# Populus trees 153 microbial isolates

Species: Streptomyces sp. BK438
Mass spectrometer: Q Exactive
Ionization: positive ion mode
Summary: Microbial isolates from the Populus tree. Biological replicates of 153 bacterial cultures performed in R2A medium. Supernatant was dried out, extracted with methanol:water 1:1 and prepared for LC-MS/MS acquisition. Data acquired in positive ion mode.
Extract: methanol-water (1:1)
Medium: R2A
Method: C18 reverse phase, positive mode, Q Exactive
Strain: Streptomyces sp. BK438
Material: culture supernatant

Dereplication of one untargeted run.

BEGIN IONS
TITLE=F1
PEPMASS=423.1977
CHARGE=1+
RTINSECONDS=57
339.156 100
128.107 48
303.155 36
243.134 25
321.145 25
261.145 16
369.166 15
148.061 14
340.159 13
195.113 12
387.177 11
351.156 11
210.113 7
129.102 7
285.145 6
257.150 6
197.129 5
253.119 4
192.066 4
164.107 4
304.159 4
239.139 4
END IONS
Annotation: C17H31N2O10+; most likely C17H30N2O10 as [M+H]+. No structure assigned.
Annotated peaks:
  128.107: C7H14NO+
  148.061: C5H10NO4+
  164.107: C10H14NO+
  192.066: C10H10NO3+
  195.113: C10H15N2O2+
  197.129: C10H17N2O2+
  210.113: C11H16NO3+
  239.139: C12H19N2O3+
  243.134: C11H19N2O4+
  257.150: C12H21N2O4+
  261.145: C11H21N2O5+
  285.145: C13H21N2O5+
  303.155: C13H23N2O6+
  321.145: C16H21N2O5+
  339.156: C16H23N2O6+ loss of CH8O4
  351.156: C17H23N2O6+ loss of H8O4
  369.166: C17H25N2O7+ loss of 3 H2O
  387.177: C17H27N2O8+ loss of 2 H2O

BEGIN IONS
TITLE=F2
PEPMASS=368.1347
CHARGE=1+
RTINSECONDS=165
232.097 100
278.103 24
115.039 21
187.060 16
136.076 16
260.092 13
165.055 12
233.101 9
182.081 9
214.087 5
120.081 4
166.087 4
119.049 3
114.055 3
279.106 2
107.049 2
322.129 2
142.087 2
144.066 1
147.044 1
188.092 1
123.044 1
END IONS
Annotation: Precursor ion composition C17H22NO8+; no structure assigned.
Annotated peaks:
  115.039: C5H7O3+
  136.076: C8H10NO+
  165.055: C9H9O3+
  182.081: C9H12NO3+
  187.060: C8H11O5+
  214.087: C13H12NO2+
  232.097: C13H14NO3+
  260.092: C14H14NO4+
  278.103: C14H16NO5+ loss of C3H6O3

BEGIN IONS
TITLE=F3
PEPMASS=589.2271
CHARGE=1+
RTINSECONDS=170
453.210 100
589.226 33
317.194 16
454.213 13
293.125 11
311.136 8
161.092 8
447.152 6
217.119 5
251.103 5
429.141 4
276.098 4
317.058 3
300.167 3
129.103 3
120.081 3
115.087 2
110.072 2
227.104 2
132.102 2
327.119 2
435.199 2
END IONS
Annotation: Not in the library, but it fragments like Mirubactin (N=C(N)NCCCC(NC(=O)c1cccc(O)c1O)C(=O)NC(CCCN(C=O)OC(=O)c1cccc(O)c1O)C(=O)O) offset by -15.9949 = -O. Ion C26H33N6O10+, neutral C26H32N6O10. Most simply one oxygen fewer (a deoxy form), position undetermined. The link is tentative.
Annotated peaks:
  115.087: C5H11N2O+
  161.092: C6H13N2O3+
  276.098: C13H14N3O4+
  293.125: C13H17N4O4+
  300.167: C12H22N5O4+
  311.136: C13H19N4O5+
  317.194: C12H25N6O4+
  429.141: C20H21N4O7+
  447.152: C20H23N4O8+
  453.210: C19H29N6O7+
  589.226: C26H33N6O10+ (precursor)

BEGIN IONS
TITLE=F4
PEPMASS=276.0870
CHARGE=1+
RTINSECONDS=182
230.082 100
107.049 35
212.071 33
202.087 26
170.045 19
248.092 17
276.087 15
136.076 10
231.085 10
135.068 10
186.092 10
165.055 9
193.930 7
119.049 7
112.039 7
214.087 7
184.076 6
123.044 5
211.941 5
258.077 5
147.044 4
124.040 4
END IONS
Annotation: The ion is C14H14NO5+. Likely class: Carboxylic acids and derivatives.
Annotated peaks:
  107.049: C7H7O+
  112.039: C5H6NO2+
  119.049: C8H7O+
  123.044: C7H7O2+
  124.040: C6H6NO2+
  135.068: C8H9NO+•
  136.076: C8H10NO+
  147.044: C9H7O2+
  165.055: C9H9O3+
  170.045: C7H8NO4+
  184.076: C12H10NO+ loss of C2H4O4
  186.092: C12H12NO+ loss of C2H2O4
  202.087: C12H12NO2+ loss of C2H2O3
  212.071: C13H10NO2+ loss of CH2O2 + H2O
  214.087: C13H12NO2+ loss of CH2O3
  230.082: C13H12NO3+ loss of CH2O2
  248.092: C13H14NO4+ loss of CO
  258.077: C14H12NO4+ loss of H2O
  276.087: C14H14NO5+ (precursor)

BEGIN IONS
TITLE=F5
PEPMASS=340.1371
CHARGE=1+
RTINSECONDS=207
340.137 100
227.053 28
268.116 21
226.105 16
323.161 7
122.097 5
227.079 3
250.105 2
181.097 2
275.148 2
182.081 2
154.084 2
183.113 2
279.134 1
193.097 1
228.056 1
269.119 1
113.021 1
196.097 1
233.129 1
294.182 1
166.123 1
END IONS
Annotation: C14H23NNaO7+; most likely C14H23NO7 as [M+Na]+. No structure assigned. Likely class: Carboxylic acids and derivatives.
Annotated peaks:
  113.021: C3H6NaO3+
  122.097: C8H12N+
  154.084: C6H13NNaO2+
  182.081: C9H12NO3+
  196.097: C10H14NO3+
  226.105: C9H17NNaO4+
  227.053: C8H12NaO6+
  227.079: C10H13NO5+•
  250.105: C11H17NNaO4+ loss of C3H6O3
  268.116: C11H19NNaO5+ loss of C3H4O2
  275.148: C13H23O6+ loss of CNNaO
  340.137: C14H23NNaO7+ (precursor)

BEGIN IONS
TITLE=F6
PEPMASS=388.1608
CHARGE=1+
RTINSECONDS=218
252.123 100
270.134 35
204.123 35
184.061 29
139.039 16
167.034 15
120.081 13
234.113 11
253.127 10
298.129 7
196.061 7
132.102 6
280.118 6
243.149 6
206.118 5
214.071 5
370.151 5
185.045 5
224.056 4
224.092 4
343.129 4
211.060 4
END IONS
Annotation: The ion is C17H26NO9+. Likely class: Carboxylic acids and derivatives.
Annotated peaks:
  132.102: C6H14NO2+
  139.039: C7H7O3+
  167.034: C8H7O4+
  184.061: C8H10NO4+
  185.045: C8H9O5+
  196.061: C9H10NO4+
  204.123: C9H18NO4+
  206.118: C12H16NO2+
  214.071: C9H12NO5+
  234.113: C13H16NO3+
  252.123: C13H18NO4+
  270.134: C13H20NO5+
  280.118: C14H18NO5+
  298.129: C14H20NO6+ loss of C3H6O3
  370.151: C17H24NO8+ loss of H2O

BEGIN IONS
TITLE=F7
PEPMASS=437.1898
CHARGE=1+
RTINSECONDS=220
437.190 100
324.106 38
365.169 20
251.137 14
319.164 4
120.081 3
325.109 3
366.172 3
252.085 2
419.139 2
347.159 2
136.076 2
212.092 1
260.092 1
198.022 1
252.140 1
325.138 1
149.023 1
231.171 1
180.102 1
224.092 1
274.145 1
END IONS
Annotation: C19H30N2NaO8+; most likely C19H30N2O8 as [M+Na]+. No structure assigned.
Annotated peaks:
  136.076: C8H10NO+
  251.137: C11H20N2NaO3+
  252.085: C10H15NNaO5+
  324.106: C13H19NNaO7+
  347.159: C16H24N2NaO5+ loss of C3H6O3
  365.169: C16H26N2NaO6+ loss of C3H4O2
  437.190: C19H30N2NaO8+ (precursor)

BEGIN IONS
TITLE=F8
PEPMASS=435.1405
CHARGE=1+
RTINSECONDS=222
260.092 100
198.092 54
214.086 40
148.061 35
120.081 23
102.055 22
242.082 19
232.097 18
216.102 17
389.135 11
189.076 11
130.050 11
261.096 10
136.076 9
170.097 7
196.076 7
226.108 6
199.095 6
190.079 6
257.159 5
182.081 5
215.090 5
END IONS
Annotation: Ion formula probably C20H23N2O9+.
Annotated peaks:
  102.055: C4H8NO2+
  130.050: C5H8NO3+
  136.076: C8H10NO+
  148.061: C5H10NO4+
  170.097: C12H12N+
  182.081: C9H12NO3+
  189.076: C8H13O5+
  196.076: C13H10NO+
  198.092: C13H12NO+
  214.086: C13H12NO2+
  216.102: C13H14NO2+
  226.108: C11H16NO4+
  232.097: C13H14NO3+
  242.082: C14H12NO3+
  260.092: C14H14NO4+
  389.135: C19H21N2O7+ loss of CH2O2

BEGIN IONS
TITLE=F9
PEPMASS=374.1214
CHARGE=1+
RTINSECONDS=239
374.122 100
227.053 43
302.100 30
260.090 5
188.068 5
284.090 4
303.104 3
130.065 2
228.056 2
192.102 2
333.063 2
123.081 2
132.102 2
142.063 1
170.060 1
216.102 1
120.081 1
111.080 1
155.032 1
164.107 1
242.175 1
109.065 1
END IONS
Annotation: C17H21NNaO7+; most likely C17H21NO7 as [M+Na]+. No structure assigned.
Annotated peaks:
  123.081: C8H11O+
  130.065: C9H8N+
  188.068: C9H11NNaO2+
  192.102: C11H14NO2+
  227.053: C8H12NaO6+
  260.090: C12H15NNaO4+
  284.090: C14H15NNaO4+ loss of C3H6O3
  302.100: C14H17NNaO5+ loss of C3H4O2
  374.122: C17H21NNaO7+ (precursor)

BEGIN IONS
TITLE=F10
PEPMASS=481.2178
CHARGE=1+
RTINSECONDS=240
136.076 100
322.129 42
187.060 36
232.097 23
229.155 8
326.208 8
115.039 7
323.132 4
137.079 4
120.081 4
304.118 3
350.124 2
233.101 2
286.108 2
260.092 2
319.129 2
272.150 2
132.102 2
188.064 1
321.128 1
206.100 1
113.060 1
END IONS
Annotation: The ion is C23H33N2O9+. Another ion of the same compound would help confirm this.
Annotated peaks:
  115.039: C5H7O3+
  136.076: C8H10NO+
  187.060: C8H11O5+
  229.155: C11H21N2O3+
  232.097: C13H14NO3+
  322.129: C16H20NO6+

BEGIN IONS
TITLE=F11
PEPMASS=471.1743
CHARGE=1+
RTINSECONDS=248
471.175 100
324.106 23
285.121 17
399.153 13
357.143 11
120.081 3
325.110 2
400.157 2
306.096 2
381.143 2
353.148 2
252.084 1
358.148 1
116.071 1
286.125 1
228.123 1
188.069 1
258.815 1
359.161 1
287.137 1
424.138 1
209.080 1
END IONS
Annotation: C22H28N2NaO8+; most likely C22H28N2O8 as [M+Na]+. No structure assigned.
Annotated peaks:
  116.071: C5H10NO2+
  188.069: C9H11NNaO2+
  228.123: C11H18NO4+
  252.084: C10H15NNaO5+
  285.121: C14H18N2NaO3+
  287.137: C14H20N2NaO3+
  306.096: C15H16NO6+
  324.106: C13H19NNaO7+
  353.148: C18H22N2NaO4+
  357.143: C17H22N2NaO5+
  359.161: C19H23N2O5+
  381.143: C19H22N2NaO5+ loss of C3H6O3
  399.153: C19H24N2NaO6+ loss of C3H4O2
  471.175: C22H28N2NaO8+ (precursor)
